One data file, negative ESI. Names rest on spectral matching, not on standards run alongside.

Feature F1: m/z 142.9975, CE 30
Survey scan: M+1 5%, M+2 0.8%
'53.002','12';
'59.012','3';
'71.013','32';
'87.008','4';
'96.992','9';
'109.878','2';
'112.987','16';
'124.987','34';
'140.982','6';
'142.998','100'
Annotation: Ion formula C5H3O5-; adduct and structure open. Retention time: 5.8 min.
Peak formulas, by exact mass: 142.998 = precursor | 112.987 = C4HO4- loss of CH2O | 96.992 = C4HO3- loss of CH2O2 | 87.008 = C3H3O3- loss of C2O2 | 71.013 = C3H3O2- loss of C2O3 | 59.012 = C2H3O2- loss of C3O3 | 53.002 = C3HO- loss of C2H2O4

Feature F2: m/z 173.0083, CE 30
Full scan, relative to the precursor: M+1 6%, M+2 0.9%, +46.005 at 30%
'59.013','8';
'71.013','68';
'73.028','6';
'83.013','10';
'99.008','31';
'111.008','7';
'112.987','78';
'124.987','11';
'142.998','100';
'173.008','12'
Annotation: Neutral formula C6H6O6 ([M-H]-); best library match Dehydroascorbic acid, SMILES O=C1OC(C(O)CO)C(=O)C1=O. Belongs to Lactones. Retention time: 5.8 min.
Peak formulas, by exact mass: 173.008 = precursor | 142.998 = C5H3O5- loss of CH2O | 112.987 = C4HO4- from *C1OC(=O)C(=O)C1=O | 111.008 = C5H3O3- loss of CH2O3 | 99.008 = C4H3O3- loss of C2H2O3 | 83.013 = C4H3O2- loss of C2H2O4 | 73.028 = C3H5O2- loss of C3O4 | 71.013 = C3H3O2- loss of C3H2O4 | 59.013 = C2H3O2- acetate or sugar cross-ring ion

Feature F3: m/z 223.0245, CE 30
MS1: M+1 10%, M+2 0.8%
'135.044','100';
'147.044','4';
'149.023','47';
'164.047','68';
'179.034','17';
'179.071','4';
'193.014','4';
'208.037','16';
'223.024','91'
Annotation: Likely formula C10H8O6 ([M-H]-, ion C10H7O6-). Retention time: 5.8 min.
Peak formulas, by exact mass: 223.024 = precursor | 193.014 = C9H5O5- loss of CH2O | 179.034 = C9H7O4- loss of CO2 | 149.023 = C8H5O3- loss of C2H2O3 | 135.044 = C8H7O2- loss of C2O4

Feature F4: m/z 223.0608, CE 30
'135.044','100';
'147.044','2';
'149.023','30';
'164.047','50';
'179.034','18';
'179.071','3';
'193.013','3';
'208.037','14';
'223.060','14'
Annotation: Tentative: Sinapic acid (C11H12O5, [M-H]-), COc1cc(C=CC(=O)O)cc(OC)c1O, or a close isomer. Compound class: Phenylpropanoids and polyketides > Cinnamic acids and derivatives. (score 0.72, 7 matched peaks). Retention time: 5.8 min.
Peak formulas, by exact mass: 223.060 = precursor | 193.013 = C9H5O5- loss of C2H6 | 164.047 = C9H8O3-• | 149.023 = C8H5O3- loss of C3H6O2 | 135.044 = C8H7O2- loss of C3H4O3

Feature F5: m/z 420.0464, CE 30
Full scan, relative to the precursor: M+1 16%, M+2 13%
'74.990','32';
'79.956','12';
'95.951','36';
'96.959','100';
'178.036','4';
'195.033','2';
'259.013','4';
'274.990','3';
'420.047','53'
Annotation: Putatively 4-Methylthiobutyl glucosinolate (C12H23NO9S3, [M-H]-): C1(CO)OC(SC(CCCCSC)=NOS(=O)(=O)O)C(O)C(O)C1O. Belongs to Organic oxygen compounds / Organooxygen compounds. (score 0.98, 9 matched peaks). Retention time: 5.8 min.
Peak formulas, by exact mass: 420.047 = precursor | 178.036 = C6H12NOS2- | 96.959 = HO4S- hydrogen sulfate | 74.990 = C2H3OS-

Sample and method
Species: Arabidopsis thaliana
Acquired on: Thermo Q Exactive HF hybrid Orbitrap
Method: HILIC amide, negative mode
Material: plant tissue
Title: Arabidopsis Nit1 knockout metabolomics
Repository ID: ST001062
